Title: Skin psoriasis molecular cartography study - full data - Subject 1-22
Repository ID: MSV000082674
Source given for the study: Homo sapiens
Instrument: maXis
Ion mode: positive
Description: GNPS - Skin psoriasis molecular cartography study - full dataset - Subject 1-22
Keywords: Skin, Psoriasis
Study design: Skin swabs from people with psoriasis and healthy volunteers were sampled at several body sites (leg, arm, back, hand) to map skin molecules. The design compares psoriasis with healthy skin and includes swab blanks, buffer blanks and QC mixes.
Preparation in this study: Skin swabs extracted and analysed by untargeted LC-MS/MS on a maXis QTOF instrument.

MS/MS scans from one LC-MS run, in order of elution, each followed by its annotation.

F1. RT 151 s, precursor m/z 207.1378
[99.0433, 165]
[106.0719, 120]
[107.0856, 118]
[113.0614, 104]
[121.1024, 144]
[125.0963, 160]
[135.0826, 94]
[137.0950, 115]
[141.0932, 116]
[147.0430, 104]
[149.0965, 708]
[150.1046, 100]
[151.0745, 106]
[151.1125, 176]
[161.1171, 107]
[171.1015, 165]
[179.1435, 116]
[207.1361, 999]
The ion is C13H19O2+.
Peak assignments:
m/z 99.0433 C5H7O2+
m/z 107.0856 C8H11+
m/z 125.0963 C8H13O+
m/z 137.0950 C9H13O+
m/z 149.0965 C10H13O+
m/z 150.1046 C10H14O+•
m/z 151.0745 C9H11O2+
m/z 151.1125 C10H15O+
m/z 179.1435 C12H19O+
m/z 207.1361 precursor

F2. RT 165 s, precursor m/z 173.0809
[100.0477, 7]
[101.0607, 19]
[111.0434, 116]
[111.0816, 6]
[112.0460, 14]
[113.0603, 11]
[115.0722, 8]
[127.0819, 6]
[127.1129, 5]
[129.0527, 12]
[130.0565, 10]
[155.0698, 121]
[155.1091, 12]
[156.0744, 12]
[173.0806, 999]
The ion is C8H13O4+. May be an in-source fragment.
Peak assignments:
m/z 101.0607 C5H9O2+
m/z 111.0434 C6H7O2+
m/z 111.0816 C7H11O+
m/z 113.0603 C6H9O2+
m/z 155.0698 C8H11O3+
m/z 173.0806 precursor

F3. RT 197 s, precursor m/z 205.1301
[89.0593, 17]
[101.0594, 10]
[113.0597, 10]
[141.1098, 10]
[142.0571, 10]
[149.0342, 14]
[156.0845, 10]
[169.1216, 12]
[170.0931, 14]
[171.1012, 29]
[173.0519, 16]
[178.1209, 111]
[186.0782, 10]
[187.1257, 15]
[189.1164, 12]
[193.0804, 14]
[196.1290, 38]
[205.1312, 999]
C10H18N2NaO+; most likely C10H18N2O as [M+Na]+. No structure assigned. This ion alone may not settle the call.
Peak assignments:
m/z 178.1209 C9H17NNaO+
m/z 205.1312 precursor

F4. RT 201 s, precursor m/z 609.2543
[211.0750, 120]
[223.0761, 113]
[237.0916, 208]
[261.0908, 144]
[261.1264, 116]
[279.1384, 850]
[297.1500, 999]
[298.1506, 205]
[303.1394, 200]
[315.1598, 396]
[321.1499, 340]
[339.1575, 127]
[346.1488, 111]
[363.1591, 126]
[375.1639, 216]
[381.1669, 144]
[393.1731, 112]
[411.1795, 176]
C30H41O13+; most likely C30H40O13 as [M+H]+. No structure assigned.
Peak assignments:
m/z 211.0750 C14H11O2+
m/z 223.0761 C15H11O2+
m/z 237.0916 C16H13O2+
m/z 261.0908 C18H13O2+
m/z 261.1264 C19H17O+
m/z 279.1384 C19H19O2+
m/z 297.1500 C19H21O3+
m/z 303.1394 C21H19O2+
m/z 315.1598 C19H23O4+
m/z 321.1499 C21H21O3+
m/z 339.1575 C21H23O4+
m/z 375.1639 C17H27O9+
m/z 381.1669 C23H25O5+
m/z 393.1731 C17H29O10+
m/z 411.1795 C24H27O6+

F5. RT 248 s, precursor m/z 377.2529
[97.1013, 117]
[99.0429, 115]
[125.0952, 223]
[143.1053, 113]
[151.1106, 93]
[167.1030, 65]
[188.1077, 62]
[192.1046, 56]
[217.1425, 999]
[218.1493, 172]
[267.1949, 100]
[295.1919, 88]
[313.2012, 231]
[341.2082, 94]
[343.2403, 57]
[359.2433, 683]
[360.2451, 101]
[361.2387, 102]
Ion formula probably C19H37O7+.
Peak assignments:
m/z 97.1013 C7H13+
m/z 99.0429 C5H7O2+
m/z 125.0952 C8H13O+
m/z 143.1053 C8H15O2+
m/z 151.1106 C10H15O+
m/z 217.1425 C11H21O4+
m/z 267.1949 C16H27O3+
m/z 295.1919 C17H27O4+
m/z 313.2012 C17H29O5+
m/z 359.2433 C19H35O6+
Chance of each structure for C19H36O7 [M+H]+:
CC(C)(CCCCOCCCCC(C)(C)C(=O)OCC(O)CO)C(=O)O (in silico) (9%)
CCCC(CCC)(OCC(O)COC(CCC)(CCC)C(=O)O)C(=O)O (4%)
CCCC(CCC)(OCC(CO)OC(CCC)(CCC)C(=O)O)C(=O)O (4%)
something else (83%)

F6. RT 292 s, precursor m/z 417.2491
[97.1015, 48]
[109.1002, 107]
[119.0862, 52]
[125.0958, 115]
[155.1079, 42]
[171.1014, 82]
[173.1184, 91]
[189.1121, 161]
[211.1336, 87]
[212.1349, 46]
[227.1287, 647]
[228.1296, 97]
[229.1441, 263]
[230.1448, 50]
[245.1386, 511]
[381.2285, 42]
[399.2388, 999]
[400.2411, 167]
Ion formula probably C21H37O8+. This ion alone may not settle the call.
Peak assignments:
m/z 97.1015 C7H13+
m/z 109.1002 C8H13+
m/z 119.0862 C9H11+
m/z 125.0958 C8H13O+
m/z 171.1014 C9H15O3+
m/z 189.1121 C9H17O4+
m/z 211.1336 C12H19O3+
m/z 227.1287 C12H19O4+
m/z 229.1441 C12H21O4+
m/z 245.1386 C12H21O5+
m/z 381.2285 C21H33O6+
m/z 399.2388 C21H35O7+

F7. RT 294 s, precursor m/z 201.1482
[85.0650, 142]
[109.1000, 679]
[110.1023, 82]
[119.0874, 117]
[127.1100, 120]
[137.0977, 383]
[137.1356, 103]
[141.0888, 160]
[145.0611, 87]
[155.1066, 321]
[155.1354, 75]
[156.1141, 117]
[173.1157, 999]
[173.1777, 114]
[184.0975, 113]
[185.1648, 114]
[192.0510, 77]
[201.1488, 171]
The ion is C11H21O3+.
Peak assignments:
m/z 85.0650 C5H9O+
m/z 109.1000 C8H13+
m/z 155.1066 C9H15O2+
m/z 173.1157 C9H17O3+
m/z 201.1488 precursor
Chance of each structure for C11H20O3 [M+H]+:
ethyl 8-oxononanoate, CCOC(=O)CCCCCCC(C)=O (8%)
ethyl 3-hexyloxirane-2-carboxylate, CCCCCCC1OC1C(=O)OCC (6%)
something else (86%)

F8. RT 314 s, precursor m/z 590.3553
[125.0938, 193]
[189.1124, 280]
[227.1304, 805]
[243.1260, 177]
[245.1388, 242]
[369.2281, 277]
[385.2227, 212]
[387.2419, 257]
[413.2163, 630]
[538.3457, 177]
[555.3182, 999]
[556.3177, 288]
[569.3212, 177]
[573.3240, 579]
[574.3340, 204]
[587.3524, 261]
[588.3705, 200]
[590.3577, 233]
The ion is C29H52NO11+.
Peak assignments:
m/z 189.1124 C9H17O4+
m/z 227.1304 C15H17NO+•
m/z 243.1260 C15H17NO2+•
m/z 245.1388 C12H21O5+
m/z 369.2281 C20H33O6+
m/z 385.2227 C20H33O7+
m/z 413.2163 C21H33O8+
m/z 555.3182 C29H47O10+
m/z 573.3240 C29H49O11+
m/z 574.3340 C29H50O11+•
m/z 590.3577 precursor

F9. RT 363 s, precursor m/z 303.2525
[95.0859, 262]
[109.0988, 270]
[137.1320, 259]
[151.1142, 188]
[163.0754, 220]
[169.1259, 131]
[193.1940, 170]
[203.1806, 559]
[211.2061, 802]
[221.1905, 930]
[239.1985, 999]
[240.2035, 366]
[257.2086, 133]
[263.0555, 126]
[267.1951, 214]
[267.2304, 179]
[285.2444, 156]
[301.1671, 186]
The ion is C17H35O4+.
Peak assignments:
m/z 95.0859 C7H11+
m/z 137.1320 C10H17+
m/z 193.1940 C14H25+
m/z 203.1806 C15H23+
m/z 211.2061 C14H27O+
m/z 221.1905 C15H25O+
m/z 239.1985 C15H27O2+
m/z 267.2304 C17H31O2+
